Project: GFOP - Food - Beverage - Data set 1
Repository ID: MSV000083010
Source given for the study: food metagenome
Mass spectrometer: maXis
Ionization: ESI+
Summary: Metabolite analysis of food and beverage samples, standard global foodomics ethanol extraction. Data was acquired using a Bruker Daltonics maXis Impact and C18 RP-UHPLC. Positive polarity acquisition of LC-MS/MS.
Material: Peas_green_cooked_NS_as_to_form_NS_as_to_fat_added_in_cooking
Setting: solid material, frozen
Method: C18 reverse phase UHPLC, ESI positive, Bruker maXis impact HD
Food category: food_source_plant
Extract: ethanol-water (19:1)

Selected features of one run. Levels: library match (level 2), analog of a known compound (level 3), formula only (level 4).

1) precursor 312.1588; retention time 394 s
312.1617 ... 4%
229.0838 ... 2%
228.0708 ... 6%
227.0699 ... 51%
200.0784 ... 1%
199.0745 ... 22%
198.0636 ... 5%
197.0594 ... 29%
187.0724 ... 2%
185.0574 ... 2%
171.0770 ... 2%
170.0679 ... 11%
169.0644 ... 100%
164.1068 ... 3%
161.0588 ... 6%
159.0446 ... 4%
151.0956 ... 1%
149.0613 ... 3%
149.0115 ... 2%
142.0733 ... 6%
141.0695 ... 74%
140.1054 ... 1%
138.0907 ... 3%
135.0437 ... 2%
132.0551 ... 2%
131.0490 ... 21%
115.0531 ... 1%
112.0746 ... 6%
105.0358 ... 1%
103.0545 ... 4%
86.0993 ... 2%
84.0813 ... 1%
Ion formula C19H22NO3+; adduct and structure open.

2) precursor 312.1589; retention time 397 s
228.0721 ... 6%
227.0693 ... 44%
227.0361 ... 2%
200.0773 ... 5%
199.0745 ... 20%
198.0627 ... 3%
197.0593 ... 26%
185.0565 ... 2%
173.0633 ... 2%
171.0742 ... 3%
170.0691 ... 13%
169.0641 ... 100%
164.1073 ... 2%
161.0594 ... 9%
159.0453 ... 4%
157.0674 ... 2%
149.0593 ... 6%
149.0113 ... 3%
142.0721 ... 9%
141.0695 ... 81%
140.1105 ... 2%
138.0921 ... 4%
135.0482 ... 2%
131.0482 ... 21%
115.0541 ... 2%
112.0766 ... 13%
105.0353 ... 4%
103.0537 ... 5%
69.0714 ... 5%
Ion formula C19H22NO3+; adduct and structure open. Class: Benzodioxoles.

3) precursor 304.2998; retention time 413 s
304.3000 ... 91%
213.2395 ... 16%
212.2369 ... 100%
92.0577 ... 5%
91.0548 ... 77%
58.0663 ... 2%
Benzododecinium, CCCCCCCCCCCC[N+](C)(C)Cc1ccccc1 or a close isomer (C21H38N, [M]+). Class: Benzene and substituted derivatives.
Structure candidates for C21H38N [M]+, most likely first: 0.96 Benzododecinium, CCCCCCCCCCCC[N+](C)(C)Cc1ccccc1; 0.04 none of these

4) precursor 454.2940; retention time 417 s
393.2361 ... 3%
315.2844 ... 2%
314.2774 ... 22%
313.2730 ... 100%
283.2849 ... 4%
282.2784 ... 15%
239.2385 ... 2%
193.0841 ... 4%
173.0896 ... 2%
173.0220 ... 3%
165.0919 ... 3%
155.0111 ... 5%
[M+H]+ of LPE 16:0, C21H44NO7P (rule-based lipid annotation). The spectrum gives chain length, not branching or attachment site.

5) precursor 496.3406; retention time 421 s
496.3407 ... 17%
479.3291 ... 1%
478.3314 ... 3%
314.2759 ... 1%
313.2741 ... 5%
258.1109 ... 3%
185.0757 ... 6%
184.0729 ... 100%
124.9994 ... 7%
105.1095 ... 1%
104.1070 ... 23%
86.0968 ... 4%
LPC 16:0, C24H50NO7P, [M+H]+; lysophosphatidylcholine by its class-specific fragments.

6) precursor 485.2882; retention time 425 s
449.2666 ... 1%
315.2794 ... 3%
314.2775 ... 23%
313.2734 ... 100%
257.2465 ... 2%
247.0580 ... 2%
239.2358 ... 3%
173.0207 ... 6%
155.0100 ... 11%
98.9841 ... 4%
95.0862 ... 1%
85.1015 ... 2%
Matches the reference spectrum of LPG 16:0: C22H45O9P, ion [M+H]+.

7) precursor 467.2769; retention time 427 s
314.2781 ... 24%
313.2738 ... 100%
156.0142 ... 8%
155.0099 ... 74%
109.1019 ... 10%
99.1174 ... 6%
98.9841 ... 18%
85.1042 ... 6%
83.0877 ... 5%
Ion formula C22H44O8P+; adduct and structure open. Class: Glycerophospholipids.

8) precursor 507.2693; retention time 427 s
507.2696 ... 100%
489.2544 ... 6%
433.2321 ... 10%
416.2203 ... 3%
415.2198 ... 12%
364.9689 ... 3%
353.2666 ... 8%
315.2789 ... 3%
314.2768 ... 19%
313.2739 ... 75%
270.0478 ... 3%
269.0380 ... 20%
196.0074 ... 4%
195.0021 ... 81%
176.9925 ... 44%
Lipid LPG 16:0 (C22H45O9P, [M+Na]+); chains and positions are not fixed.

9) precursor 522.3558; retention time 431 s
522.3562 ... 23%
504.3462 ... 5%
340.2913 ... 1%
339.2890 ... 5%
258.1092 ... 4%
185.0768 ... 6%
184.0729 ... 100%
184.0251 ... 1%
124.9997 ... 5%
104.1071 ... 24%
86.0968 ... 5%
Fragments are those of a lysophosphatidylcholine. Mass fits LPC 18:1, C26H52NO7P, as [M+H]+.

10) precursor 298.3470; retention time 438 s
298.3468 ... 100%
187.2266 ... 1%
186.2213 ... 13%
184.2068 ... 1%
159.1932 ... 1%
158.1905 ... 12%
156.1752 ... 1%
Ion formula C20H44N+; adduct and structure open.

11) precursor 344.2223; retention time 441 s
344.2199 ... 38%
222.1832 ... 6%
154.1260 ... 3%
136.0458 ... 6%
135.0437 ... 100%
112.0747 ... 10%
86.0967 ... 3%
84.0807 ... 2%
Piperolein B, C21H29NO3, [M+H]+, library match (level 2). SMILES O=C(CCCCCCC=Cc1ccc2c(c1)OCO2)N1CCCCC1

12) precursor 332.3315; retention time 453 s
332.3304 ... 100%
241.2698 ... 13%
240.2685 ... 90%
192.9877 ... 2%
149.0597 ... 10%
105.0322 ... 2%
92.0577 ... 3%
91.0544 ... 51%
Ion formula C23H42N+; adduct and structure open. Class: Benzene and substituted derivatives.

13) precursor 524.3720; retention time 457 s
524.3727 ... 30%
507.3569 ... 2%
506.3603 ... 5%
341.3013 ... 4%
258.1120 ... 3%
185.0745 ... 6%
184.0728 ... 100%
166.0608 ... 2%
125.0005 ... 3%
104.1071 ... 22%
Fragments are those of a lysophosphatidylcholine. Mass fits LPC 18:0, C26H54NO7P, as [M+H]+.

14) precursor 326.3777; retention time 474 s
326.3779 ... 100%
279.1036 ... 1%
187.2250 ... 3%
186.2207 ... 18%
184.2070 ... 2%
Didecyl-dimethylammonium, CCCCCCCCCC[N+](C)(C)CCCCCCCCCC or a close isomer (C22H48N, [M]+).
Structure candidates for C22H48N [M]+, most likely first: 0.96 Didecyl-dimethylammonium, CCCCCCCCCC[N+](C)(C)CCCCCCCCCC; 0.04 none of these

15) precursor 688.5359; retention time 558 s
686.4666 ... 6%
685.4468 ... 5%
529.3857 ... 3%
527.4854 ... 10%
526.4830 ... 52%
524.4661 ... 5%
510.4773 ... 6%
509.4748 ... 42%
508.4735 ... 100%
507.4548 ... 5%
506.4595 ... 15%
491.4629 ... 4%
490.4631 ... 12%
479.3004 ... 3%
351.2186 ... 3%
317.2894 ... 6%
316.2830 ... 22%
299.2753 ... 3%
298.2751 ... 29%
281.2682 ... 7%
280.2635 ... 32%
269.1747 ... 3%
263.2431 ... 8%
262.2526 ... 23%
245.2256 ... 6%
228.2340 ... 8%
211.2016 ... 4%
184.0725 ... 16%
Ion formula C38H74NO9+; adduct and structure open.

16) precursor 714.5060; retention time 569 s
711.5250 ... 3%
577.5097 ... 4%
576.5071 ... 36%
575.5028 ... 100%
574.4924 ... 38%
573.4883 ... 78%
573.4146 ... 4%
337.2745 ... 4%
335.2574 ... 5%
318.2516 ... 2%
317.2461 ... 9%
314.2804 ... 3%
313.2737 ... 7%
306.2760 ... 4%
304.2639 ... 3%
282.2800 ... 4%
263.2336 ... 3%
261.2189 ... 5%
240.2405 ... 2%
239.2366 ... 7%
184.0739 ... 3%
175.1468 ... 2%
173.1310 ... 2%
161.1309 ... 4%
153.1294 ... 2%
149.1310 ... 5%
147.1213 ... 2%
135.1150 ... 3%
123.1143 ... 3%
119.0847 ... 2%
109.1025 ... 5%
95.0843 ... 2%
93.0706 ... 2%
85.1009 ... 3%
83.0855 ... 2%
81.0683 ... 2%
[M+H]+ of PE 34:3, C39H72NO8P (rule-based lipid annotation).

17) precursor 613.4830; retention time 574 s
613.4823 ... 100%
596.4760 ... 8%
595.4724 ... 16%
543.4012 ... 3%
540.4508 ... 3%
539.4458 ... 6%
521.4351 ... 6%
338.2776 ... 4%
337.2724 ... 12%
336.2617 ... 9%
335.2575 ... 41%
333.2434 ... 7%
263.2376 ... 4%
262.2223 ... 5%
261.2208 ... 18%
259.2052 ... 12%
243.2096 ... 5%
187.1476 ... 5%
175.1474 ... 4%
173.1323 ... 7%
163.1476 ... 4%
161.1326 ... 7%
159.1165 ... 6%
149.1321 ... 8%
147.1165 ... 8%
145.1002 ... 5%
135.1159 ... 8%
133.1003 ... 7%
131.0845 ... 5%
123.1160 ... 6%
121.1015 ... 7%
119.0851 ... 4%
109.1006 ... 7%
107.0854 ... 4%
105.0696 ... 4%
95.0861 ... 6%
Ion C39H65O5+, likely [M+H]+ of C39H64O5; structure open.

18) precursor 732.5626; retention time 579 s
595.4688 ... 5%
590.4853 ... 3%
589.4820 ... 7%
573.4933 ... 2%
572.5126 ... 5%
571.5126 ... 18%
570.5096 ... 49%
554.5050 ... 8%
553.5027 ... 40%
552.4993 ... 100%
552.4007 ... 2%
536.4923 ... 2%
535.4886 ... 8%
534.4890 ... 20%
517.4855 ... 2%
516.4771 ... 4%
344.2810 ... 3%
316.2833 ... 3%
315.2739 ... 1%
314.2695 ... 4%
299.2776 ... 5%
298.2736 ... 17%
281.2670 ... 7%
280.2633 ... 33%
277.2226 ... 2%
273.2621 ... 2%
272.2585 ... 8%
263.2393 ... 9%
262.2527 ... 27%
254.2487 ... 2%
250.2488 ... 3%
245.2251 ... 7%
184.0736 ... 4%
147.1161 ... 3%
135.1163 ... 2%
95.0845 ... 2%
Ion C40H78NO10+, likely [M+H]+ of C40H77NO10; structure open. Class: Sphingolipids.
